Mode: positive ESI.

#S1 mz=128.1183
<5%: 85.040
5-20%: 59.061 [C2H7N2+ (C4H7N lost)],60.045,83.060 [C4H7N2+ (C2H7N lost)],86.006,112.095,128.118 [C6H14N3+ (precursor)]
>20%: 70.065 [C4H8N+ (C2H6N2 lost)],85.076 [C4H9N2+ (C2H5N lost)],111.092 [C6H11N2+ (NH3 lost)]
ID: Composition C6H14N3+; not identified further. Estimated probability 1.00. RT 337 s.
Chance of each structure for C6H13N3 [M+H]+: 2-(2-methyl-4,5-dihydroimidazol-1-yl)ethanamine, CC1=NCCN1CCN, p=10%; something else, p=90%

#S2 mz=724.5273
>20%: 67.055 [C5H7+],81.070 [C6H9+],86.096 [C5H12N+],93.070 [C7H9+],95.086 [C7H11+],146.982,361.274 [C23H37O3+],364.261 [C18H39NO4P+],542.492 [C36H64NO2+ (C5H11O5P lost)],666.483 [C38H69NO6P+ (C3H6O lost)]
ID: Composition C41H75NO7P+; not identified further. Likely class: Glycerophospholipids. Estimated probability 0.95. RT 338 s.

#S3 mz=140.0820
5-20%: 57.045 [C2H5N2+ (C4H5NO lost)],58.029 [C2H4NO+ (C4H6N2 lost)],99.055 [C4H7N2O+ (C2H3N lost)],100.051 [C3H6N3O+ (C3H4 lost)],113.964,118.968
>20%: 98.071 [C4H8N3+ (C2H2O lost)],116.972,122.071 [C6H8N3+ (H2O lost)],140.082 [C6H10N3O+ (precursor)]
ID: Composition C6H10N3O+; not identified further. Estimated probability 0.99. RT 342 s.

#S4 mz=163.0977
5-20%: 83.060 [C4H7N2+ (C4H4N2 lost)],113.964,140.082
>20%: 54.034 [C3H4N+ (C5H7N3 lost)],81.045 [C4H5N2+ (C4H6N2 lost)],82.053,122.071 [C6H8N3+ (C2H3N lost)],123.079 [C6H9N3+•],136.087 [C7H10N3+ (HCN lost)],163.098 [C8H11N4+ (precursor)]
ID: Composition C8H11N4+; not identified further. Estimated probability 1.00. RT 344 s.

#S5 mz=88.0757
<5%: 58.066,60.045,72.081
5-20%: 59.061,71.069,72.937
>20%: 70.065 [C4H8N+ (H2O lost)],88.076 [C4H10NO+ (precursor)]
ID: Ion C4H10NO+, likely [M+H]+ of C4H9NO; structure open. Estimated probability 0.99. RT 347 s.
Chance of each structure for C4H9NO [M+H]+: 4-Aminobutanal, NCCCC=O, p=13%; something else, p=87%

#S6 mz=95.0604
<5%: 55.038,55.042,56.050 [C3H6N+ (C2HN lost)],70.029,78.034
5-20%: 55.030 [C2H3N2+ (C3H4 lost)],68.050 [C4H6N+ (HCN lost)],81.045 [C4H5N2+ (CH2 lost)]
>20%: 54.034 [C3H4N+ (C2H3N lost)],95.060 [C5H7N2+ (precursor)]
ID: Composition C5H7N2+; not identified further. Estimated probability 0.92. RT 348 s.

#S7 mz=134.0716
5-20%: 84.032,95.060 [C5H7N2+ (C2HN lost)],96.068,107.061 [C6H7N2+ (HCN lost)],108.068 [C6H8N2+•],109.076,132.056
>20%: 93.045 [C5H5N2+ (C2H3N lost)],94.053 [C5H6N2+•],134.072 [C7H8N3+ (precursor)]
ID: Composition C7H8N3+; not identified further. Estimated probability 1.00. RT 348 s.

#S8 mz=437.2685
5-20%: 69.070 [C5H9+],81.070 [C6H9+],83.086 [C6H11+],98.984 [H4O4P+],127.016 [C2H8O4P+],184.048,312.261
>20%: 155.010 [C3H8O5P+],183.042 [C5H12O5P+],311.257 [C19H35O3+ (C2H7O4P lost)]
ID: Ion C21H42O7P+, likely [M+H]+ of C21H41O7P; structure open. Estimated probability 0.99. RT 349 s.
Chance of each structure for C21H41O7P [M+H]+: CCCCCCC=CCCCCCCCC(=O)OCC(O)COP(=O)(O)OCC (in silico), p=20%; something else, p=80%

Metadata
Source: Mus musculus
Acquired on: Q-Exactive
Preparation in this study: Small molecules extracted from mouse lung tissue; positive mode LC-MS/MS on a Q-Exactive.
Time: 6 weeks
Setting: In chamber
Treatment: intermittent hypoxia/hypercapnia (IHH)
Genotype: LDLR knockout
Latitude and longitude as deposited: 32.84 N, 117.26 W
Material: lung tissue
Medium: high-fat diet
Method: positive mode LC-MS/MS, Q-Exactive
Dataset: Mouse Lung Tissue Extract
